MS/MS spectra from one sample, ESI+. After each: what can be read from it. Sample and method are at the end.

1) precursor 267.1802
79.0545(7) [C6H7+] 81.0701(56) [C6H9+] 83.0857(11) [C6H11+] 87.0442(35) [C4H7O2+] 89.0598(79) [C4H9O2+] 99.0805(100) [C6H11O+] 105.0698(4) [C8H9+] 107.0703(12) [C4H11O3+] 107.0855(4) 111.0442(4) 119.0857(3) 124.0758(6) 131.1067(9) [C7H15O2+] 133.0860(28) 133.1008(4) 138.0913(5) 143.1067(77) [C8H15O2+] 147.0804(5) 161.0963(6) 161.1173(7) [C8H17O3+] 187.1329(12) [C10H19O3+] 189.0898(4) 203.1043(4) 204.1024(6) 204.1382(8) 205.0843(4) 208.0973(4) 221.1294(29) 222.1127(11) 235.1085(7) 249.0880(4) 249.1236(37) 249.1629(8) 250.1077(15) 250.1442(5) 267.1771(37)
Identity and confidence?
Likely formula C12H26O6 ([M+H]+, ion C12H27O6+). Class: Organooxygen compounds. Observed at 3.6 min.

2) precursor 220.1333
88.0395(1) 91.0542(2) 97.0649(2) 107.0854(1) 111.0445(1) 117.0699(6) [C9H9+] 121.1013(2) 125.0597(2) 125.0959(1) 128.0704(2) 138.1276(2) 143.0703(2) 143.0856(3) 143.1070(1) 149.0959(1) 153.0546(1) 157.0861(2) 159.0916(1) 160.0768(2) 160.1122(81) [C11H14N+] 161.0797(1) 167.0702(1) 167.1069(1) 174.0903(1) 174.1274(1) 178.0501(1) 185.0812(2) 185.1176(1) 188.1069(5) [C12H14NO+] 192.1015(2) 202.0486(1) 202.0831(2) 202.1224(6) [C13H16NO+] 202.1562(1) 203.0912(1) 220.1333(100) [precursor]
Which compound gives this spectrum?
Likely formula C13H17NO2 ([M+H]+, ion C13H18NO2+). Observed at 3.5 min.

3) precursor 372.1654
89.0598(19) [C4H9O2+] 103.0390(14) [C4H7O3+] 133.0860(14) 173.0963(14) [C12H13O+] 175.0754(13) [C11H11O2+] 189.0909(15) [C12H13O2+] 203.1066(19) [C13H15O2+] 210.1491(26) [C12H20NO2+] 213.0915(15) [C14H13O2+] 217.0865(15) 217.1225(15) [C14H17O2+] 227.1068(16) [C15H15O2+] 229.1225(16) [C15H17O2+] 231.1018(21) [C14H15O3+] 245.0810(15) [C14H13O4+] 245.1173(29) [C15H17O3+] 249.1122(15) [C14H17O4+] 255.1018(14) [C16H15O3+] 259.0965(18) [C15H15O4+] 263.1278(17) [C15H19O4+] 273.1121(40) [C16H17O4+] 277.1072(19) [C15H17O5+] 291.0866(19) [C15H15O6+] 291.1227(57) [C16H19O5+] 301.1068(23) [C17H17O5+] 301.1434(14) 309.0971(22) [C15H17O7+] 309.1335(35) [C16H21O6+] 319.0811(13) 319.1175(70) [C17H19O6+] 319.1543(25) 337.0918(30) 337.1283(100) [C17H21O7+] 337.1657(19) 355.1014(17) 355.1392(58) [C17H23O8+]
Identity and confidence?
The ion is C17H26NO8+. Observed at 3.8 min.

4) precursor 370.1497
113.0597(25) [C6H9O2+] 117.0547(27) [C5H9O3+] 129.0548(15) [C6H9O3+] 157.0498(37) [C7H9O4+] 157.1012(14) [C12H13+] 173.0960(14) [C12H13O+] 199.1119(13) [C14H15O+] 201.0913(18) [C13H13O2+] 203.1065(16) [C13H15O2+] 215.1068(20) [C14H15O2+] 217.1224(14) [C14H17O2+] 227.1071(13) [C15H15O2+] 229.0861(16) [C14H13O3+] 229.1222(16) [C15H17O2+] 231.1012(13) [C14H15O3+] 243.1019(25) [C15H15O3+] 243.1382(15) [C16H19O2+] 245.1180(17) [C15H17O3+] 261.1124(23) [C15H17O4+] 271.0968(28) [C16H15O4+] 271.1328(29) 275.0917(13) [C15H15O5+] 289.1073(55) [C16H17O5+] 289.1435(31) 299.0916(13) [C17H15O5+] 299.1281(19) 307.1184(47) [C16H19O6+] 317.1022(43) [C17H17O6+] 317.1389(47) 334.1303(16) 335.1131(100) [C17H19O7+] 335.1495(62) 352.1399(26) [C17H22NO7+] 353.1244(82) 353.1612(39) 370.1503(23) [precursor]
What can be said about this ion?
The ion is C17H24NO8+. Observed at 3.6 min.

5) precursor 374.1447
159.0807(14) [C11H11O+] 177.0911(13) [C11H13O2+] 189.0907(15) [C12H13O2+] 201.0909(18) [C13H13O2+] 203.1066(19) [C13H15O2+] 205.0857(20) [C12H13O3+] 215.1066(15) [C14H15O2+] 217.0860(14) [C13H13O3+] 219.1015(22) [C13H15O3+] 229.0866(20) [C14H13O3+] 229.1222(17) [C15H17O2+] 231.1017(19) [C14H15O3+] 233.0807(23) [C13H13O4+] 233.1165(16) [C14H17O3+] 247.0964(33) [C14H15O4+] 249.1124(15) [C14H17O4+] 251.0913(15) [C13H15O5+] 257.1170(15) 261.0759(15) [C14H13O5+] 265.1074(29) [C14H17O5+] 275.0915(38) [C15H15O5+] 275.1276(36) 279.0867(23) [C14H15O6+] 279.1228(14) [C15H19O5+] 293.1020(60) [C15H17O6+] 293.1380(30) 297.0970(19) [C14H17O7+] 303.0864(20) [C16H15O6+] 303.1229(30) 311.1124(53) [C15H19O7+] 321.0969(69) [C16H17O7+] 321.1335(47) 339.1073(100) [C16H19O8+] 339.1442(49) 357.1178(44) [C16H21O9+] 357.1539(16)
Best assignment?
Likely formula C16H20O9 ([M+NH4]+, ion C16H24NO9+). Observed at 3.5 min.

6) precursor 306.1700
86.0602(1) [C4H8NO+] 96.0808(14) [C6H10N+] 119.0856(2) [C9H11+] 143.0856(1) [C11H11+] 145.0649(1) [C10H9O+] 165.0912(1) [C10H13O2+] 173.0597(2) [C11H9O2+] 175.0751(1) [C11H11O2+] 177.0909(2) [C11H13O2+] 179.0699(1) [C10H11O3+] 191.0697(1) [C11H11O3+] 193.0861(2) [C11H13O3+] 200.1437(1) [C14H18N+] 205.0858(3) [C12H13O3+] 207.1018(1) [C12H15O3+] 214.0865(3) 221.0811(2) [C12H13O4+] 225.1124(1) 228.1047(1) 228.1384(9) [C15H18NO+] 235.0965(1) [C13H15O4+] 238.1235(1) [C16H16NO+] 253.1074(2) 256.1335(13) [C16H18NO2+] 260.1647(5) [C16H22NO2+] 262.2164(1) 270.1488(1) [C17H20NO2+] 271.0818(1) 271.1176(2) 273.1355(1) 274.1124(1) 274.1440(23) [C16H20NO3+] 288.0898(1) 288.1266(2) 288.1598(18) [C17H22NO3+] 306.1703(100) [precursor]
What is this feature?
Likely formula C17H23NO4 ([M+H]+, ion C17H24NO4+). Observed at 3.5 min.

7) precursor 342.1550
80.0497(42) [C5H6N+] 83.0493(11) [C5H7O+] 87.0442(100) [C4H7O2+] 89.0598(23) [C4H9O2+] 97.0649(7) [C6H9O+] 98.0601(25) [C5H8NO+] 103.0390(17) [C4H7O3+] 111.0441(7) [C6H7O2+] 113.0598(12) [C6H9O2+] 125.0597(8) [C7H9O2+] 127.0755(40) [C7H11O2+] 133.0859(9) 143.0704(7) [C7H11O3+] 157.0863(12) [C8H13O3+] 158.0829(8) 159.0806(7) [C11H11O+] 160.0757(10) [C10H10NO+] 184.0605(7) [C8H10NO4+] 201.0913(7) [C13H13O2+] 210.1127(7) [C11H16NO3+] 215.1069(11) [C14H15O2+] 217.1224(8) [C14H17O2+] 219.1021(7) [C13H15O3+] 233.1171(8) [C14H17O3+] 243.1017(11) [C15H15O3+] 247.0963(9) [C14H15O4+] 261.1127(21) [C15H17O4+] 279.1238(17) [C15H19O5+] 282.1335(37) [C14H20NO5+] 289.1078(20) [C16H17O5+] 289.1436(10) 307.0819(8) 307.1187(42) [C16H19O6+] 307.1810(15) 324.1509(11) 325.1279(38) [C16H21O7+]
Annotation?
The ion is C16H24NO7+. Observed at 3.9 min.

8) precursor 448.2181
79.0545(5) [C6H7+] 81.0701(10) [C6H9+] 95.0492(11) [C6H7O+] 97.0649(54) [C6H9O+] 107.0492(15) [C7H7O+] 109.0649(14) [C7H9O+] 111.0442(9) [C6H7O2+] 125.0598(6) [C7H9O2+] 127.0755(37) [C7H11O2+] 137.0599(27) [C8H9O2+] 139.0756(6) [C8H11O2+] 145.0650(5) [C10H9O+] 149.0599(8) [C9H9O2+] 151.0755(9) [C9H11O2+] 155.0704(67) [C8H11O3+] 159.0805(9) [C11H11O+] 161.0600(8) [C10H9O2+] 163.0753(8) [C10H11O2+] 177.0911(20) [C11H13O2+] 181.0863(5) [C10H13O3+] 187.0755(17) [C12H11O2+] 203.0702(6) [C12H11O3+] 205.0861(100) [C12H13O3+] 223.0965(27) [C12H15O4+] 227.0906(7) [C11H15O5+] 235.0962(9) [C13H15O4+] 263.0911(11) 281.1015(10) 309.0972(9) 319.1542(7) [C18H23O5+] 329.1388(5) [C19H21O5+] 331.1540(17) [C19H23O5+] 347.1493(14) [C19H23O6+] 359.1494(20) [C20H23O6+] 377.1611(21) 395.1338(5)
What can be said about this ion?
Likely formula C20H30O10 ([M+NH4]+, ion C20H34NO10+). Observed at 3.7 min.

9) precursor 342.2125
80.0497(8) 87.0442(9) [C4H7O2+] 89.0598(14) [C4H9O2+] 98.0601(5) 103.0390(9) [C4H7O3+] 103.0755(2) 113.0597(100) [C6H9O2+] 117.0546(30) [C5H9O3+] 125.0598(2) 127.0754(2) 131.0704(8) [C6H11O3+] 133.0860(5) 143.0705(2) 153.0547(2) 159.0805(2) 160.0758(2) 161.0811(2) 177.1125(4) 208.1193(2) 215.1071(2) 217.1221(2) 219.1014(2) 219.1228(2) 233.0214(3) 233.1169(2) 243.1020(2) 250.1298(6) 261.1122(5) 265.0474(3) 279.1229(3) 282.1337(6) 289.1071(4) 289.1429(2) 307.1178(9) 307.1798(3) 325.1267(7)
Best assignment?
Likely formula C14H28O8 ([M+NH4]+, ion C14H32NO8+). Observed at 3.8 min.

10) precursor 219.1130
120.0809(1) 130.0652(2) 132.0443(2) [C8H6NO+] 132.0808(5) [C9H10N+] 134.0965(1) 159.0918(73) [C10H11N2+] 160.0758(100) [C10H10NO+] 167.0164(1) 177.1024(40) [C10H13N2O+] 201.0043(1) 201.1024(21) [C12H13N2O+] 202.0862(2) [C12H12NO2+] 219.1134(22) [precursor]
Identity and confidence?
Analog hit: C5:0 Serotonin | CCCCC(=O)NCCc1c[nH]c2ccc(O)cc12 | [M+H]+ | delta -42.0470 | -C3H6. Likely C12H14N2O2, observed as [M+H]+. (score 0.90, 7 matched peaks). Observed at 3.8 min.

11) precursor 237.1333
75.0443(9) [C3H7O2+] 79.0544(4) 81.0336(4) 85.0649(11) [C5H9O+] 87.0442(3) 89.0597(13) [C4H9O2+] 95.0492(51) [C6H7O+] 97.0648(9) [C6H9O+] 101.0598(9) [C5H9O2+] 103.0753(4) 109.0285(2) 112.0519(7) 113.0597(32) [C6H9O2+] 117.0546(69) [C5H9O3+] 119.0703(34) [C5H11O3+] 120.0808(6) 123.0440(9) [C7H7O2+] 127.0754(50) [C7H11O2+] 129.0912(2) 131.0703(16) [C6H11O3+] 133.0859(5) 140.0469(2) 141.0546(24) [C7H9O3+] 145.0859(12) [C7H13O3+] 155.0703(100) [C8H11O3+] 159.1016(6) [C8H15O3+] 161.0812(4) 163.0751(2) 164.1069(3) 180.1020(3) 187.0966(9) [C9H15O4+] 191.0695(7) 192.1018(4) 205.1062(2) 219.0766(2) 219.1154(4)
Identity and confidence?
Likely formula C10H20O6 ([M+H]+, ion C10H21O6+). Observed at 3.5 min.

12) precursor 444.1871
86.0966(20) 201.0910(20) [C13H13O2+] 231.1017(20) [C14H15O3+] 243.1018(21) [C15H15O3+] 257.1169(27) 271.0966(28) 273.1124(23) 275.0918(24) 285.1122(32) [C17H17O4+] 289.1074(24) 299.0914(20) [C17H15O5+] 299.1278(35) [C18H19O4+] 301.1070(23) [C17H17O5+] 303.0867(19) 303.1230(26) [C17H19O5+] 317.1020(40) [C17H17O6+] 317.1389(33) [C18H21O5+] 327.1227(38) [C19H19O5+] 331.1177(26) [C18H19O6+] 335.1123(28) [C17H19O7+] 345.0966(46) [C18H17O7+] 345.1337(56) [C19H21O6+] 349.0919(22) [C17H17O8+] 349.1283(24) [C18H21O7+] 363.1069(73) [C18H19O8+] 363.1448(48) [C19H23O7+] 373.0901(24) 373.1285(56) [C20H21O7+] 381.1182(51) [C18H21O9+] 381.1561(21) 391.1008(65) 391.1395(100) [C20H23O8+] 409.1124(95) 409.1514(83) 427.1122(38) 427.1645(24)
Which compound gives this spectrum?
The ion is C20H30NO10+. Observed at 3.4 min.

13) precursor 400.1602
173.0961(12) [C12H13O+] 189.0910(14) [C12H13O2+] 201.0910(13) [C13H13O2+] 213.0914(16) [C14H13O2+] 215.1069(15) [C14H15O2+] 217.0866(12) [C13H13O3+] 227.1070(15) [C15H15O2+] 229.1222(19) [C15H17O2+] 231.1017(17) [C14H15O3+] 245.1171(17) [C15H17O3+] 255.1019(15) [C16H15O3+] 257.1178(17) [C16H17O3+] 259.0967(21) [C15H15O4+] 273.1123(34) [C16H17O4+] 275.1277(13) [C16H19O4+] 277.1075(11) [C15H17O5+] 283.0965(13) [C17H15O4+] 283.1328(12) 287.0916(16) [C16H15O5+] 291.1229(20) [C16H19O5+] 301.1073(43) [C17H17O5+] 301.1436(28) 305.1024(18) [C16H17O6+] 319.1179(57) [C17H19O6+] 319.1541(18) 323.1127(14) [C16H19O7+] 329.1021(23) [C18H17O6+] 329.1388(21) 337.1288(42) [C17H21O7+] 347.1125(63) [C18H19O7+] 347.1499(36) 365.0858(14) 365.1234(100) [C18H21O8+] 365.1609(32) 383.1328(59) [C18H23O9+] 400.1596(13) [precursor]
Annotation?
Likely formula C18H22O9 ([M+NH4]+, ion C18H26NO9+). Observed at 3.6 min.

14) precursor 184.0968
79.0544(1) 93.0699(1) 95.0856(2) 96.0445(1) 96.0808(3) 101.1074(5) 102.1106(4) 110.0601(11) [C6H8NO+] 110.0964(1) 121.0649(2) 122.0965(4) [C8H12N+] 123.0805(2) 124.0758(100) [C7H10NO+] 138.0914(25) [C8H12NO+] 149.0600(2) 152.0707(2) 156.1020(2) 166.0863(27) [C9H12NO2+] 166.1227(4) 184.0970(58) [precursor]
What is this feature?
The ion is C9H14NO3+. Observed at 3.9 min.

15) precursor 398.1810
201.0912(21) [C13H13O2+] 215.1065(16) [C14H15O2+] 227.1073(19) 229.0867(16) 229.1225(19) [C15H17O2+] 243.1018(21) 245.1174(16) [C15H17O3+] 253.1227(17) [C17H17O2+] 255.1383(17) [C17H19O2+] 257.1178(23) [C16H17O3+] 261.1129(14) [C15H17O4+] 271.0969(23) [C16H15O4+] 271.1328(26) [C17H19O3+] 281.1173(16) [C18H17O3+] 285.1124(17) [C17H17O4+] 289.1073(26) [C16H17O5+] 289.1431(15) [C17H21O4+] 299.0913(22) [C17H15O5+] 299.1278(41) [C18H19O4+] 303.1232(16) [C17H19O5+] 317.1021(38) [C17H17O6+] 317.1388(50) [C18H21O5+] 327.1232(30) [C19H19O5+] 335.1129(36) [C17H19O7+] 335.1500(29) [C18H23O6+] 345.0964(35) 345.1335(77) [C19H21O6+] 345.1699(14) 362.1242(15) 363.1071(71) 363.1448(100) [C19H23O7+] 380.1297(28) 380.1721(14) 381.1188(56) 381.1558(66) 398.1821(29) [precursor]
Which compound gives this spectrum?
Likely formula C19H24O8 ([M+NH4]+, ion C19H28NO8+). Observed at 3.8 min.

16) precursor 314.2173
84.0445(5) 89.0598(64) [C4H9O2+] 93.0700(13) [C7H9+] 102.0551(4) 103.0754(100) [C5H11O2+] 121.1012(10) 130.0500(9) 133.0860(43) 147.1016(29) [C7H15O3+] 148.0605(18) 163.0752(3) 177.1124(10) 191.1066(3) 205.0861(3) 208.0962(3) 209.1384(3) 215.1067(4) 233.0812(4) 233.1172(6) 236.0918(4) 250.1080(4) 251.0913(5) 251.1285(4) 253.1653(3) 254.1024(3) 261.0764(3) 261.1123(7) 268.1178(3) 279.0868(6) 279.1230(13) 282.0971(3) 296.1136(7) 296.1500(3) 297.0974(6) 297.1345(12) 297.1908(44) [C13H29O7+]
Annotation?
Likely formula C13H28O7 ([M+NH4]+, ion C13H32NO7+). Observed at 3.6 min.
Ranked candidates for C13H28O7 [M+NH4]+: hexaethylene glycol monomethyl ether, COCCOCCOCCOCCOCCOCCO, p=46%; something else, p=54%

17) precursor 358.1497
148.1120(13) 161.0963(10) [C11H13O+] 173.0963(13) [C12H13O+] 175.0756(11) [C11H11O2+] 182.1176(13) [C10H16NO2+] 189.0910(16) [C12H13O2+] 191.1067(11) [C12H15O2+] 203.1067(19) [C13H15O2+] 205.1224(12) [C13H17O2+] 213.0911(10) [C14H13O2+] 215.1070(12) [C14H15O2+] 217.0862(20) [C13H13O3+] 217.1216(12) [C14H17O2+] 231.1018(28) [C14H15O3+] 233.1176(16) [C14H17O3+] 235.0964(16) [C13H15O4+] 241.1229(12) 245.0811(13) [C14H13O4+] 245.1173(10) [C15H17O3+] 249.1124(25) [C14H17O4+] 259.0966(28) [C15H15O4+] 259.1331(20) 261.1125(10) [C15H17O4+] 263.0917(19) [C14H15O5+] 277.1071(58) [C15H17O5+] 277.1429(21) 281.1023(13) [C14H17O6+] 287.0913(15) [C16H15O5+] 287.1277(14) 295.1179(46) [C15H19O6+] 305.1021(50) [C16H17O6+] 305.1384(36) 323.1125(100) [C16H19O7+] 323.1491(38) 341.1232(58) [C16H21O8+] 341.1595(17)
Identity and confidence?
Likely formula C16H20O8 ([M+NH4]+, ion C16H24NO8+). Observed at 3.9 min.

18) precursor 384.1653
89.0599(11) [C4H9O2+] 99.0441(11) [C5H7O2+] 173.0959(11) [C12H13O+] 199.0963(15) [C10H15O4+] 213.1273(11) [C15H17O+] 215.1069(18) [C14H15O2+] 229.1224(16) [C15H17O2+] 241.1221(14) [C16H17O2+] 243.1018(20) [C15H15O3+] 257.1173(25) [C16H17O3+] 259.1329(14) [C16H19O3+] 261.1123(14) [C15H17O4+] 271.0968(13) [C16H15O4+] 275.1277(20) [C16H19O4+] 285.1122(35) [C17H17O4+] 285.1484(12) 287.1277(11) [C17H19O4+] 289.1079(18) [C16H17O5+] 303.0865(13) [C16H15O6+] 303.1230(55) [C17H19O5+] 303.1591(11) 307.1197(11) 313.1071(18) [C18H17O5+] 313.1441(12) 321.0971(15) [C16H17O7+] 321.1345(36) 331.1178(58) [C18H19O6+] 331.1545(24) 349.0916(22) 349.1289(100) [C18H21O7+] 349.1656(19) 366.1190(14) 366.1550(16) [C18H24NO7+] 367.1023(11) 367.1409(82) 384.1670(31) [precursor]
What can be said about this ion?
Likely formula C18H22O8 ([M+NH4]+, ion C18H26NO8+). Observed at 3.7 min.

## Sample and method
Source given for the study: Ocean Environmental Samples
Acquired on: Q Exactive
Study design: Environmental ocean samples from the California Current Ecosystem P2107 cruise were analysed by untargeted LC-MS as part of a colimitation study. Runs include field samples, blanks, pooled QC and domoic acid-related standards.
Run details: method: Q Exactive
Project: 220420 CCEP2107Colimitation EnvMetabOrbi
Tags: Ocean
